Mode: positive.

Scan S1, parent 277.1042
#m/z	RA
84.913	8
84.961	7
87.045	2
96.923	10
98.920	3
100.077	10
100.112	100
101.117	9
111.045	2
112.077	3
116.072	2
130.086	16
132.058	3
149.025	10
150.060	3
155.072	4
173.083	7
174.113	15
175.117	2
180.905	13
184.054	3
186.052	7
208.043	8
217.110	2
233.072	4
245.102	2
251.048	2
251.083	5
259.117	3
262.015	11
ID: No confident match or formula. RT 37 s.

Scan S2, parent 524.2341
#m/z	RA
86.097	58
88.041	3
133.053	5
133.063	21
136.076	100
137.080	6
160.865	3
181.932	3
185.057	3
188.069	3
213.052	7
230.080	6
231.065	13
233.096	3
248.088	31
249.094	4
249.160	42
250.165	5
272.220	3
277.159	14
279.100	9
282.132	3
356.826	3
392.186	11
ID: Ion C23H34N5O9+, likely [M+H]+ of C23H33N5O9; structure open. Likely class: Polypeptides. RT 40 s.
Peak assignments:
  m/z 86.097 C5H12N+
  m/z 136.076 C8H10NO+
  m/z 213.052 C8H9N2O5+
  m/z 248.088 C8H14N3O6+
  m/z 249.160 C14H21N2O2+
  m/z 277.159 C20H21O+

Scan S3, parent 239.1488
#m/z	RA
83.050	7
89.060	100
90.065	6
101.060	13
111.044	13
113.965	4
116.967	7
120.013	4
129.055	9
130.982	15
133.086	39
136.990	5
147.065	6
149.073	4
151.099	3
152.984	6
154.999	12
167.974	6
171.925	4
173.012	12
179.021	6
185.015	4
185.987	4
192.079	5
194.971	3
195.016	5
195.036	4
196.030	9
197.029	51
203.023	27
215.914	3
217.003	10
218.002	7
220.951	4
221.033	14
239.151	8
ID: Ion C10H23O6+, likely [M+H]+ of C10H22O6; structure open. RT 44 s.
Peak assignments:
  m/z 83.050 C5H7O+
  m/z 89.060 C4H9O2+
  m/z 101.060 C5H9O2+
  m/z 111.044 C6H7O2+
  m/z 129.055 C6H9O3+
  m/z 239.151 C10H23O6+ precursor
Possible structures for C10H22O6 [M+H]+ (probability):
  pentaethylene glycol, OCCOCCOCCOCCOCCO, p=0.31
  other, p=0.69

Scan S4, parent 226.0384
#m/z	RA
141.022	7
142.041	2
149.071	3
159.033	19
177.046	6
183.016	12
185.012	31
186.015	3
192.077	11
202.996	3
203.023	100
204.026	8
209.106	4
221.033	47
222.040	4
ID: No confident match or formula. RT 48 s.

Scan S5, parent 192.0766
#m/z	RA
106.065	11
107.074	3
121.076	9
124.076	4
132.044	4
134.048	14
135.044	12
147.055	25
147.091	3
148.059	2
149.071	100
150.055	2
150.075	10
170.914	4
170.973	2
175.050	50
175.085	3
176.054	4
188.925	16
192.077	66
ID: Ion formula C9H10N3O2+; adduct and structure open. RT 48 s.
Peak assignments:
  m/z 106.065 C7H8N+
  m/z 121.076 C7H9N2+
  m/z 124.076 C7H10NO+
  m/z 134.048 C7H6N2O+•
  m/z 135.044 C8H7O2+
  m/z 147.055 C8H7N2O+
  m/z 149.071 C8H9N2O+
  m/z 175.050 C9H7N2O2+
  m/z 192.077 C9H10N3O2+ precursor

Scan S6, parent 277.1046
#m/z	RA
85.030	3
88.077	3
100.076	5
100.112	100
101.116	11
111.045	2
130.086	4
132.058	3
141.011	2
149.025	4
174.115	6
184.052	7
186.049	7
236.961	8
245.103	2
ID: No annotation. RT 49 s.

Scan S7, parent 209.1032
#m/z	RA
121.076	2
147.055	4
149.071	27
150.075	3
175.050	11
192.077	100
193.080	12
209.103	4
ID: Ion formula C9H13N4O2+; adduct and structure open. RT 49 s.
Peak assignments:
  m/z 149.071 C8H9N2O+
  m/z 192.077 C9H10N3O2+
  m/z 209.103 C9H13N4O2+ precursor
Possible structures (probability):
  [3-(carbamoylamino)-4-methylphenyl]urea, Cc1ccc(NC(N)=O)cc1NC(N)=O as [M+H]+, p=0.19
  [3-(carbamoylamino)-2-methylphenyl]urea, Cc1c(NC(N)=O)cccc1NC(N)=O as [M+H]+, p=0.06
  (3-isocyanato-4-methylphenyl)urea, Cc1ccc(NC(N)=O)cc1N=C=O as [M+NH4]+, p=0.05
  other, p=0.70

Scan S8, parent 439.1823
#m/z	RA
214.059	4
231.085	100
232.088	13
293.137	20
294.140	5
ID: Unknown. RT 49 s.

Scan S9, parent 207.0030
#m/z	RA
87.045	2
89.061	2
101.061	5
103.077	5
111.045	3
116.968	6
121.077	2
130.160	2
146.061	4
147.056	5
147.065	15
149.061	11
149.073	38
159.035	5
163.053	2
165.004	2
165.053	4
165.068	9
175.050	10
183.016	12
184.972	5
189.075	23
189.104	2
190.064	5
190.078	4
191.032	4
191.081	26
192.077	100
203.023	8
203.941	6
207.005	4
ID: No confident match or formula. RT 54 s.

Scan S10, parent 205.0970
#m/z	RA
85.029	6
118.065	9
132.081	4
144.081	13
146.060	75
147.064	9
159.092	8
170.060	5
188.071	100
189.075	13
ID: Level 2: Tryptophan | C11H12N2O2 | [M+H]+ | NC(Cc1c[nH]c2ccccc12)C(=O)O Could also be O=C(O)CNCc1c[nH]c2ccccc12. (Indoles and derivatives). RT 57 s.
Peak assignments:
  m/z 118.065 C8H8N+
  m/z 132.081 C9H10N+
  m/z 144.081 C10H10N+
  m/z 146.060 C9H8NO+
  m/z 159.092 C10H11N2+
  m/z 170.060 C11H8NO+
  m/z 188.071 C11H10NO2+

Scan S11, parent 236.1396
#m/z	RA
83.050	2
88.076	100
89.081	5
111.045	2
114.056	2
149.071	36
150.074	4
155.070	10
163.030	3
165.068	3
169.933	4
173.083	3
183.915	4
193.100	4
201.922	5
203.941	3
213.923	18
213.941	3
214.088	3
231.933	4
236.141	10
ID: Ion C12H18N3O2+, likely [M+H]+ of C12H17N3O2; structure open. RT 62 s.
Peak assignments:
  m/z 88.076 C4H10NO+
  m/z 149.071 C8H9N2O+
  m/z 236.141 C12H18N3O2+ precursor
Possible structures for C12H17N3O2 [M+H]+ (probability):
  N-(3-amino-4-methylphenyl)morpholine-4-carboxamide, Cc1ccc(NC(=O)N2CCOCC2)cc1N, p=0.23
  N-(5-amino-2-methylphenyl)morpholine-4-carboxamide, Cc1ccc(N)cc1NC(=O)N1CCOCC1, p=0.05
  other, p=0.72

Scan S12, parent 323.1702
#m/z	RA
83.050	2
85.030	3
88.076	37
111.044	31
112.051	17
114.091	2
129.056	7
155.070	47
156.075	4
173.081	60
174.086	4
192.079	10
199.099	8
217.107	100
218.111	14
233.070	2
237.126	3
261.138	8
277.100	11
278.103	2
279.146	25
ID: Ion formula C14H27O8+; adduct and structure open. Likely class: Fatty Acyls. RT 63 s.
Peak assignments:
  m/z 111.044 C6H7O2+
  m/z 129.056 C6H9O3+
  m/z 217.107 C10H17O5+
  m/z 279.146 C12H23O7+

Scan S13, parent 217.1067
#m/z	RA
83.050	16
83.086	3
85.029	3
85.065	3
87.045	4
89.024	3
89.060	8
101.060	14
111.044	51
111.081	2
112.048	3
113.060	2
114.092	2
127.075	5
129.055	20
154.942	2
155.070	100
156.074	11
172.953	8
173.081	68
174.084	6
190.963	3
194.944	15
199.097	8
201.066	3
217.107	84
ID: Ion formula C10H17O5+; adduct and structure open. RT 71 s.
Peak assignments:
  m/z 83.050 C5H7O+
  m/z 87.045 C4H7O2+
  m/z 89.060 C4H9O2+
  m/z 101.060 C5H9O2+
  m/z 111.044 C6H7O2+
  m/z 127.075 C7H11O2+
  m/z 129.055 C6H9O3+
  m/z 199.097 C10H15O4+
  m/z 217.107 C10H17O5+ precursor

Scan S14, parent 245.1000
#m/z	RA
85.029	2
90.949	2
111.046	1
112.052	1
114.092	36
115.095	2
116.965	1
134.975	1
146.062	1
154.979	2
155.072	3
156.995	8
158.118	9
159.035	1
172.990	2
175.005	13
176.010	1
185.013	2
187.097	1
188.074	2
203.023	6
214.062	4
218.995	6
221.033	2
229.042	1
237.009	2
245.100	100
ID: Not annotated. RT 73 s.

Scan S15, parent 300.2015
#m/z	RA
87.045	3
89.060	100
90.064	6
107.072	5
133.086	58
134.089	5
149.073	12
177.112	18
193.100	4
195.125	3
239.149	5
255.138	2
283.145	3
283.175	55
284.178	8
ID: Hexaethylene glycol, OCCOCCOCCOCCOCCOCCO; C12H26O7, [M+NH4]+. No standard was run. Likely class: Organooxygen compounds. RT 81 s.
Peak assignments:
  m/z 89.060 C4H9O2+ from *CCOCCO
  m/z 239.149 C10H23O6+ from *OCCOCCOCCOCCOCCO
  m/z 283.175 C12H27O7+
Possible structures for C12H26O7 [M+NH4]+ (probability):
  Hexaethylene glycol, OCCOCCOCCOCCOCCOCCO, p=0.93
  other, p=0.07

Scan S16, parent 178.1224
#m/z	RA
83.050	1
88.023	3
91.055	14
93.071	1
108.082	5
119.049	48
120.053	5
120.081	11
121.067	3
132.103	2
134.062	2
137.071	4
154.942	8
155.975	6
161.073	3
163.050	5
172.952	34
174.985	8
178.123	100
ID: Ion formula C11H16NO+; adduct and structure open. RT 82 s.
Peak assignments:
  m/z 91.055 C7H7+
  m/z 119.049 C8H7O+
  m/z 120.081 C8H10N+
  m/z 178.123 C11H16NO+ precursor
Possible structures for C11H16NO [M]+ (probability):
  trimethyl(phenacyl)azanium, C[N+](C)(C)CC(=O)c1ccccc1, p=0.27
  other, p=0.73

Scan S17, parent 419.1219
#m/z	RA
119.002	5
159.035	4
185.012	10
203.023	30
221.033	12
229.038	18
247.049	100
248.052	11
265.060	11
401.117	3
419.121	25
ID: No confident match or formula. RT 82 s.

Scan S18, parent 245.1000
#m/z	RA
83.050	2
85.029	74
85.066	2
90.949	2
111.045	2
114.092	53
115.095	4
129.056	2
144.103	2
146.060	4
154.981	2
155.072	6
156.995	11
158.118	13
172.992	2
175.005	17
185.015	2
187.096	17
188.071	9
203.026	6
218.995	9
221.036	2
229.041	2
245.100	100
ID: Unknown. RT 84 s.

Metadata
Species: Homo sapiens
Instrument: Q Exactive
Study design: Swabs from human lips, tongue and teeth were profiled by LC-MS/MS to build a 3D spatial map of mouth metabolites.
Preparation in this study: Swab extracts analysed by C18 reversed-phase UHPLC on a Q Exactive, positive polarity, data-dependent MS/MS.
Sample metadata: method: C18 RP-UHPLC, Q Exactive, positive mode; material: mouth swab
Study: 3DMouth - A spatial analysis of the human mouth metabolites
